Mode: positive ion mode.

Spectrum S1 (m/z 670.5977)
[85.1013, 2] [144.1020, 6](C7H14NO2+) [162.1124, 2] [432.3685, 20](C24H50NO5+) [446.3844, 88](C25H52NO5+)
[670.5991, 100](C40H80NO6+ (precursor))
Assignment: Ion formula probably C40H80NO6+. Estimated probability 0.89. tR 12.8 min.

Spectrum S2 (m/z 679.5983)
[83.0857, 3] [84.0808, 2] [95.0856, 3] [97.0761, 3] [97.1013, 2]
[115.0867, 100](C5H11N2O+) [116.0707, 12](C5H10NO2+) [129.1026, 5](C6H13N2O+) [133.0972, 3] [141.0658, 3]
[159.0768, 3] [333.3269, 2] [361.3216, 8](C23H41N2O+) [379.3325, 28](C23H43N2O2+) [380.3151, 9](C23H42NO3+)
[397.3429, 21](C23H45N2O3+) [661.5934, 3] [679.5992, 38](C41H79N2O5+ (precursor))
Assignment: Ion C41H79N2O5+, likely [M+H]+ of C41H78N2O5; structure open. Estimated probability 0.98. tR 12.9 min.
Candidates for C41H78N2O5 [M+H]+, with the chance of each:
- 0.10 CCCCCCCCC=CCCCCCCCC(=O)OC(CCCCCCCCCCCCCCC)CC(=O)NC(CCCN)C(=O)O (in silico)
- 0.10 CCCCCCCCC=CCCCCCCCC(=O)OC(CCCCCCCCC)CCCCCCCC(=O)NC(CCCN)C(=O)O
- 0.80 other

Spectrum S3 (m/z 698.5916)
[144.1021, 10](C7H14NO2+) [162.1127, 3](C7H16NO3+) [236.1495, 60](C10H22NO5+) [401.3137, 3] [402.3172, 3]
[442.3530, 9](C25H48NO5+) [456.3686, 13](C26H50NO5+) [460.3636, 13](C25H50NO6+) [474.3792, 27](C26H52NO6+) [698.5925, 100](C41H80NO7+ (precursor))
Assignment: Level 3: DGTS 31:0 | C41H79NO7 | [M+H]+. tR 12.9 min.

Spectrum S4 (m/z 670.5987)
[75.0443, 2] [85.1012, 2] [144.1020, 6](C7H14NO2+) [162.1127, 4](C7H16NO3+) [236.1493, 2]
[432.3690, 21](C24H50NO5+) [446.3843, 80](C25H52NO5+) [670.5988, 100](C40H80NO6+ (precursor))
Assignment: Ion formula probably C40H80NO6+. Estimated probability 0.89. tR 12.9 min.

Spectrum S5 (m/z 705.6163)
[81.0701, 3] [91.9063, 3] [95.0855, 3] [115.0867, 100](C5H11N2O+) [116.0708, 13](C5H10NO2+)
[129.1023, 6](C6H13N2O+) [159.0772, 2] [236.1499, 2] [291.2697, 3] [387.3372, 5](C25H43N2O+)
[397.3429, 2] [405.3475, 24](C25H45N2O2+) [406.3300, 6] [423.3583, 16](C25H47N2O3+) [618.5270, 7]
[631.5516, 5] [687.6046, 5](C43H79N2O4+ (loss of H2O)) [705.6234, 38]
Assignment: Ion C43H81N2O5+, likely [M+H]+ of C43H80N2O5; structure open. Estimated probability 0.96. tR 12.9 min.
Candidates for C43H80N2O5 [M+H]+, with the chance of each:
- 0.19 CCCCCCCCC=CCCCCCCCC(=O)OC(CCCCCCCC=CCCCCCCCC)CC(=O)NC(CCCN)C(=O)O (in silico)
- 0.06 CCCCCCCCC=CCCCCCCCC(=O)OC(C=CCCCCCCCC)CCCCCCCCC(=O)NC(CCCN)C(=O)O
- 0.75 other

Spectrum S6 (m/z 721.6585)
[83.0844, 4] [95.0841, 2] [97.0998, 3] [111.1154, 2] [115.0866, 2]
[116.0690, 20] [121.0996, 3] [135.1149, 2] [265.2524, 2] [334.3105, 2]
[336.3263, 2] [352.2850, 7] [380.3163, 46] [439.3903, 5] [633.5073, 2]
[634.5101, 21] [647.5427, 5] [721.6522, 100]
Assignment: Unknown. tR 13.0 min.

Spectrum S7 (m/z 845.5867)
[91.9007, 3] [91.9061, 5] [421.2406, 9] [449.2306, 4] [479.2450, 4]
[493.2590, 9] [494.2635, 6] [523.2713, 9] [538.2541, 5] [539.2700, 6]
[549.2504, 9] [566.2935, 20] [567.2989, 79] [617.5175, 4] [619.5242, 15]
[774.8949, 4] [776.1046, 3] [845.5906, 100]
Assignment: Unknown. tR 13.0 min.

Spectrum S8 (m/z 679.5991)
[83.0859, 3] [97.0760, 2] [115.0867, 100](C5H11N2O+) [116.0707, 11](C5H10NO2+) [129.1022, 5](C6H13N2O+)
[133.0972, 3] [141.0659, 3] [159.0767, 2] [265.2527, 5](C18H33O+) [333.3270, 2]
[361.3217, 6](C23H41N2O+) [379.3322, 27](C23H43N2O2+) [380.3170, 9](C23H42NO3+) [397.3430, 21](C23H45N2O3+) [661.5879, 5](C41H77N2O4+ (loss of H2O))
[679.5981, 43](C41H79N2O5+ (precursor))
Assignment: Ion C41H79N2O5+, likely [M+H]+ of C41H78N2O5; structure open. Class: Carboxylic acids and derivatives. Estimated probability 0.98. tR 13.0 min.
Candidates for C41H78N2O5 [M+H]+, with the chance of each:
- 0.10 CCCCCCCCC=CCCCCCCCC(=O)OC(CCCCCCCCCCCCCCC)CC(=O)NC(CCCN)C(=O)O (in silico)
- 0.10 CCCCCCCCC=CCCCCCCCC(=O)OC(CCCCCCCCC)CCCCCCCC(=O)NC(CCCN)C(=O)O
- 0.80 other

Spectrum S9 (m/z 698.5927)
[144.1019, 10](C7H14NO2+) [162.1125, 3](C7H16NO3+) [236.1495, 64](C10H22NO5+) [401.3141, 3] [402.3174, 4]
[442.3530, 8](C25H48NO5+) [456.3684, 12](C26H50NO5+) [460.3634, 13](C25H50NO6+) [474.3793, 29](C26H52NO6+) [488.3938, 1]
[698.5925, 100](C41H80NO7+ (precursor))
Assignment: [M+H]+ of DGTS 31:0, C41H79NO7 (rule-based lipid annotation). tR 13.0 min.

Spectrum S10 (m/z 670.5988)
[85.1013, 2] [144.1020, 4](C7H14NO2+) [162.1125, 5](C7H16NO3+) [236.1500, 2] [432.3686, 24](C24H50NO5+)
[446.3842, 92](C25H52NO5+) [670.5984, 100](C40H80NO6+ (precursor))
Assignment: Ion formula probably C40H80NO6+. Estimated probability 0.89. tR 13.0 min.

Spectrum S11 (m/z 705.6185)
[81.0698, 3] [84.0811, 4] [95.0856, 3] [113.0712, 3] [115.0867, 100](C5H11N2O+)
[116.0709, 10](C5H10NO2+) [129.1024, 7](C6H13N2O+) [133.0972, 5](C5H13N2O2+) [141.0663, 4] [291.2677, 4](C20H35O+)
[387.3355, 7] [397.3431, 3] [405.3479, 27](C25H45N2O2+) [406.3307, 9](C25H44NO3+) [423.3592, 15](C25H47N2O3+)
[618.5238, 9] [631.5580, 4] [705.6180, 44](C43H81N2O5+ (precursor))
Assignment: Ion C43H81N2O5+, likely [M+H]+ of C43H80N2O5; structure open. Estimated probability 0.96. tR 13.1 min.
Candidates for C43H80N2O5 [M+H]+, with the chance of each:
- 0.19 CCCCCCCCC=CCCCCCCCC(=O)OC(CCCCCCCC=CCCCCCCCC)CC(=O)NC(CCCN)C(=O)O (in silico)
- 0.06 CCCCCCCCC=CCCCCCCCC(=O)OC(C=CCCCCCCCC)CCCCCCCCC(=O)NC(CCCN)C(=O)O
- 0.75 other

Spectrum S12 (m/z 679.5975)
[83.0859, 3] [95.0855, 3] [97.1015, 3] [115.0867, 100](C5H11N2O+) [116.0708, 12](C5H10NO2+)
[129.1024, 6](C6H13N2O+) [133.0974, 3] [141.0658, 3] [159.0770, 2] [265.2522, 4]
[361.3224, 8](C23H41N2O+) [379.3323, 26](C23H43N2O2+) [380.3158, 7](C23H42NO3+) [397.3430, 18](C23H45N2O3+) [415.3544, 2]
[661.5892, 4](C41H77N2O4+ (loss of H2O)) [679.5988, 37](C41H79N2O5+ (precursor))
Assignment: Ion C41H79N2O5+, likely [M+H]+ of C41H78N2O5; structure open. Class: Carboxylic acids and derivatives. Estimated probability 0.98. tR 13.1 min.
Candidates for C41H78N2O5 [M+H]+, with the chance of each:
- 0.10 CCCCCCCCC=CCCCCCCCC(=O)OC(CCCCCCCCCCCCCCC)CC(=O)NC(CCCN)C(=O)O (in silico)
- 0.10 CCCCCCCCC=CCCCCCCCC(=O)OC(CCCCCCCCC)CCCCCCCC(=O)NC(CCCN)C(=O)O
- 0.80 other

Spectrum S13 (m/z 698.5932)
[144.1020, 11](C7H14NO2+) [162.1126, 3](C7H16NO3+) [236.1495, 67](C10H22NO5+) [442.3529, 8](C25H48NO5+) [456.3686, 15](C26H50NO5+)
[460.3634, 16](C25H50NO6+) [474.3793, 32](C26H52NO6+) [698.5931, 100](C41H80NO7+ (precursor))
Assignment: DGTS 31:0, C41H79NO7, [M+H]+; DGTS or DGTA betaine lipid by its class-specific fragments. tR 13.1 min.

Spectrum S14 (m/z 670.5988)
[144.1021, 6](C7H14NO2+) [162.1125, 4](C7H16NO3+) [432.3687, 24](C24H50NO5+) [446.3843, 100](C25H52NO5+) [670.5986, 99](C40H80NO6+ (precursor))
Assignment: Ion formula probably C40H80NO6+. Estimated probability 0.89. tR 13.1 min.

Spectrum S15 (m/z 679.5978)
[83.0857, 2] [84.0809, 2] [95.0856, 3] [97.0761, 2] [97.1010, 3]
[115.0867, 100](C5H11N2O+) [116.0707, 11](C5H10NO2+) [129.1023, 6](C6H13N2O+) [133.0972, 3] [141.0658, 2]
[265.2527, 4](C18H33O+) [333.3274, 2] [361.3219, 7](C23H41N2O+) [379.3323, 29](C23H43N2O2+) [380.3160, 8](C23H42NO3+)
[397.3427, 20](C23H45N2O3+) [661.5864, 4] [679.5992, 35](C41H79N2O5+ (precursor))
Assignment: Ion C41H79N2O5+, likely [M+H]+ of C41H78N2O5; structure open. Class: Carboxylic acids and derivatives. Estimated probability 0.98. tR 13.2 min.
Candidates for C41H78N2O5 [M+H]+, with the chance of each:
- 0.10 CCCCCCCCC=CCCCCCCCC(=O)OC(CCCCCCCCCCCCCCC)CC(=O)NC(CCCN)C(=O)O (in silico)
- 0.10 CCCCCCCCC=CCCCCCCCC(=O)OC(CCCCCCCCC)CCCCCCCC(=O)NC(CCCN)C(=O)O
- 0.80 other

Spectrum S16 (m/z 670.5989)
[144.1020, 5](C7H14NO2+) [162.1126, 4](C7H16NO3+) [432.3685, 21](C24H50NO5+) [446.3842, 89](C25H52NO5+) [670.5984, 100](C40H80NO6+ (precursor))
Assignment: Ion formula probably C40H80NO6+. Estimated probability 0.89. tR 13.2 min.

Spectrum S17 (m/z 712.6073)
[91.9038, 2] [95.0856, 1] [144.1020, 10](C7H14NO2+) [162.1130, 2] [200.1282, 2]
[236.1495, 60](C10H22NO5+) [237.1522, 2] [442.3530, 3](C25H48NO5+) [456.3685, 11](C26H50NO5+) [460.3602, 5]
[470.3832, 5](C27H52NO5+) [474.3786, 26](C26H52NO6+) [488.3919, 10] [712.6086, 100](C42H82NO7+ (precursor))
Assignment: DGTS or DGTA betaine lipid; DGTS 32:0; C42H81NO7; [M+H]+. tR 13.3 min.

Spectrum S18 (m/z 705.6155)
[84.0810, 2] [95.0855, 6](C7H11+) [115.0867, 100](C5H11N2O+) [116.0707, 10](C5H10NO2+) [129.1024, 6](C6H13N2O+)
[133.0974, 3] [291.2691, 4](C20H35O+) [387.3378, 5](C25H43N2O+) [397.3444, 2] [405.3475, 23](C25H45N2O2+)
[406.3323, 6](C25H44NO3+) [423.3579, 15](C25H47N2O3+) [618.5502, 9] [631.5665, 4](C41H75O4+ (loss of C2H6N2O)) [687.6093, 4]
[705.6180, 41](C43H81N2O5+ (precursor))
Assignment: Ion C43H81N2O5+, likely [M+H]+ of C43H80N2O5; structure open. Estimated probability 0.96. tR 13.3 min.
Candidates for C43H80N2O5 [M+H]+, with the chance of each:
- 0.19 CCCCCCCCC=CCCCCCCCC(=O)OC(CCCCCCCC=CCCCCCCCC)CC(=O)NC(CCCN)C(=O)O (in silico)
- 0.06 CCCCCCCCC=CCCCCCCCC(=O)OC(C=CCCCCCCCC)CCCCCCCCC(=O)NC(CCCN)C(=O)O
- 0.75 other

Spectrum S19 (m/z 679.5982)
[81.0701, 2] [83.0859, 3] [97.1013, 2] [115.0867, 100](C5H11N2O+) [116.0708, 10](C5H10NO2+)
[121.1010, 2] [129.1028, 4](C6H13N2O+) [133.0972, 3] [141.0660, 2] [265.2531, 5](C18H33O+)
[333.3257, 2] [361.3214, 8](C23H41N2O+) [379.3322, 30](C23H43N2O2+) [380.3167, 8](C23H42NO3+) [397.3429, 19](C23H45N2O3+)
[661.5880, 4](C41H77N2O4+ (loss of H2O)) [679.5988, 37](C41H79N2O5+ (precursor))
Assignment: Ion C41H79N2O5+, likely [M+H]+ of C41H78N2O5; structure open. Estimated probability 0.98. tR 13.3 min.
Candidates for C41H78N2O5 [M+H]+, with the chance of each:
- 0.10 CCCCCCCCC=CCCCCCCCC(=O)OC(CCCCCCCCCCCCCCC)CC(=O)NC(CCCN)C(=O)O (in silico)
- 0.10 CCCCCCCCC=CCCCCCCCC(=O)OC(CCCCCCCCC)CCCCCCCC(=O)NC(CCCN)C(=O)O
- 0.80 other

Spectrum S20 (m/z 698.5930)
[144.1020, 12](C7H14NO2+) [162.1127, 4](C7H16NO3+) [236.1495, 75](C10H22NO5+) [442.3531, 10](C25H48NO5+) [456.3685, 16](C26H50NO5+)
[460.3631, 17](C25H50NO6+) [474.3792, 33](C26H52NO6+) [488.3941, 2] [698.5931, 100](C41H80NO7+ (precursor))
Assignment: Lipid: DGTS 31:0 (C41H79NO7, [M+H]+). Only the total of carbons and double bonds is known. tR 13.3 min.

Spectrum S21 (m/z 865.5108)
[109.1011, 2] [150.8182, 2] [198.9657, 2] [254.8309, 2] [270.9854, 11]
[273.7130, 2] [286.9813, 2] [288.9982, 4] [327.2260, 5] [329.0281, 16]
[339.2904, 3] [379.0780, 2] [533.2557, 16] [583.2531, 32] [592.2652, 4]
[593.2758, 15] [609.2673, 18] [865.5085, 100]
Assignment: Unknown. tR 13.3 min.

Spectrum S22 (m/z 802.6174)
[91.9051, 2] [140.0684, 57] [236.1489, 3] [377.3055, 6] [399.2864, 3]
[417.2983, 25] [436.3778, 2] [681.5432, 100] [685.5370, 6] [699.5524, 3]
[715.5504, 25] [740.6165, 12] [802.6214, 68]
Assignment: Unassigned. tR 13.4 min.

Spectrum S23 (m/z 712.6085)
[95.0857, 2] [144.1020, 10](C7H14NO2+) [162.1129, 3](C7H16NO3+) [236.1494, 59](C10H22NO5+) [412.3782, 1]
[442.3532, 4](C25H48NO5+) [456.3688, 11](C26H50NO5+) [460.3620, 7](C25H50NO6+) [470.3849, 6](C27H52NO5+) [474.3788, 21](C26H52NO6+)
[488.3940, 12](C27H54NO6+) [712.6085, 100](C42H82NO7+ (precursor))
Assignment: DGTS 32:0, C42H81NO7, [M+H]+; DGTS or DGTA betaine lipid by its class-specific fragments. tR 13.4 min.

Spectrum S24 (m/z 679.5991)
[83.0857, 2] [95.0856, 3] [97.1013, 2] [115.0867, 100](C5H11N2O+) [116.0707, 11](C5H10NO2+)
[129.1026, 4](C6H13N2O+) [133.0973, 2] [141.0659, 3] [159.0766, 2] [265.2526, 3]
[333.3271, 3] [361.3214, 9](C23H41N2O+) [379.3321, 24](C23H43N2O2+) [380.3151, 8](C23H42NO3+) [397.3429, 18](C23H45N2O3+)
[661.5852, 3] [679.5984, 31](C41H79N2O5+ (precursor))
Assignment: Ion C41H79N2O5+, likely [M+H]+ of C41H78N2O5; structure open. Estimated probability 0.98. tR 13.4 min.
Candidates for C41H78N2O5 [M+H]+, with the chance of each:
- 0.10 CCCCCCCCC=CCCCCCCCC(=O)OC(CCCCCCCCCCCCCCC)CC(=O)NC(CCCN)C(=O)O (in silico)
- 0.10 CCCCCCCCC=CCCCCCCCC(=O)OC(CCCCCCCCC)CCCCCCCC(=O)NC(CCCN)C(=O)O
- 0.80 other

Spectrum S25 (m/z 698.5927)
[144.1021, 12](C7H14NO2+) [162.1129, 4](C7H16NO3+) [236.1496, 73](C10H22NO5+) [442.3531, 11](C25H48NO5+) [456.3689, 14](C26H50NO5+)
[460.3629, 17](C25H50NO6+) [474.3793, 34](C26H52NO6+) [488.3969, 2] [698.5936, 100](C41H80NO7+ (precursor))
Assignment: Level 3: DGTS 31:0 | C41H79NO7 | [M+H]+. tR 13.4 min.

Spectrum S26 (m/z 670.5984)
[85.1012, 2] [126.0551, 2] [144.1021, 6](C7H14NO2+) [162.1125, 4](C7H16NO3+) [432.3686, 21](C24H50NO5+)
[446.3843, 82](C25H52NO5+) [670.5986, 100](C40H80NO6+ (precursor))
Assignment: Ion formula probably C40H80NO6+. Estimated probability 0.89. tR 13.4 min.

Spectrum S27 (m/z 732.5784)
[91.9068, 1] [100.1123, 2](C6H14N+) [144.1022, 6](C7H14NO2+) [162.1128, 2](C7H16NO3+) [236.1495, 31](C10H22NO5+)
[391.2816, 2] [446.3455, 1] [454.3530, 6](C26H48NO5+) [472.3635, 11](C26H50NO6+) [478.3566, 2]
[480.3652, 1] [496.3624, 5](C28H50NO6+) [579.6899, 1] [588.1149, 2] [645.5065, 25]
[658.5389, 5](C41H72NO5+ (loss of C3H6O2)) [673.5636, 2] [732.5776, 100](C44H78NO7+ (precursor))
Assignment: DGTS or DGTA betaine lipid; DGTS 34:4; C44H77NO7; [M+H]+. Only the total of carbons and double bonds is known. tR 13.4 min.

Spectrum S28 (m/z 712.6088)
[81.0701, 2] [144.1019, 11](C7H14NO2+) [162.1126, 4](C7H16NO3+) [236.1494, 67](C10H22NO5+) [442.3527, 5](C25H48NO5+)
[456.3687, 11](C26H50NO5+) [460.3616, 9] [470.3837, 6](C27H52NO5+) [474.3788, 23](C26H52NO6+) [488.3939, 16](C27H54NO6+)
[712.6085, 100](C42H82NO7+ (precursor))
Assignment: Fragments are those of a DGTS or DGTA betaine lipid. Mass fits DGTS 32:0, C42H81NO7, as [M+H]+. tR 13.5 min.

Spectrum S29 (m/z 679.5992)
[83.0857, 3] [97.0762, 2] [97.1014, 3] [115.0867, 100](C5H11N2O+) [116.0707, 12](C5H10NO2+)
[129.1024, 3] [133.0972, 3] [141.0661, 2] [265.2530, 3] [333.3276, 2]
[361.3217, 7](C23H41N2O+) [379.3322, 28](C23H43N2O2+) [380.3154, 7](C23H42NO3+) [397.3428, 17](C23H45N2O3+) [661.5881, 3]
[679.5987, 33](C41H79N2O5+ (precursor))
Assignment: Ion C41H79N2O5+, likely [M+H]+ of C41H78N2O5; structure open. Estimated probability 0.98. tR 13.5 min.
Candidates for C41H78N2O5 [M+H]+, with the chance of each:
- 0.10 CCCCCCCCC=CCCCCCCCC(=O)OC(CCCCCCCCCCCCCCC)CC(=O)NC(CCCN)C(=O)O (in silico)
- 0.10 CCCCCCCCC=CCCCCCCCC(=O)OC(CCCCCCCCC)CCCCCCCC(=O)NC(CCCN)C(=O)O
- 0.80 other

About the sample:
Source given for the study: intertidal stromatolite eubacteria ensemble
Mass spectrometer: Q Exactive
Preparation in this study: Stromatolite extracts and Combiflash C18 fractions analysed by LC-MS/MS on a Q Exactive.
Flag: 7
Material: stromatolite
Setting: intertidal pool
Study: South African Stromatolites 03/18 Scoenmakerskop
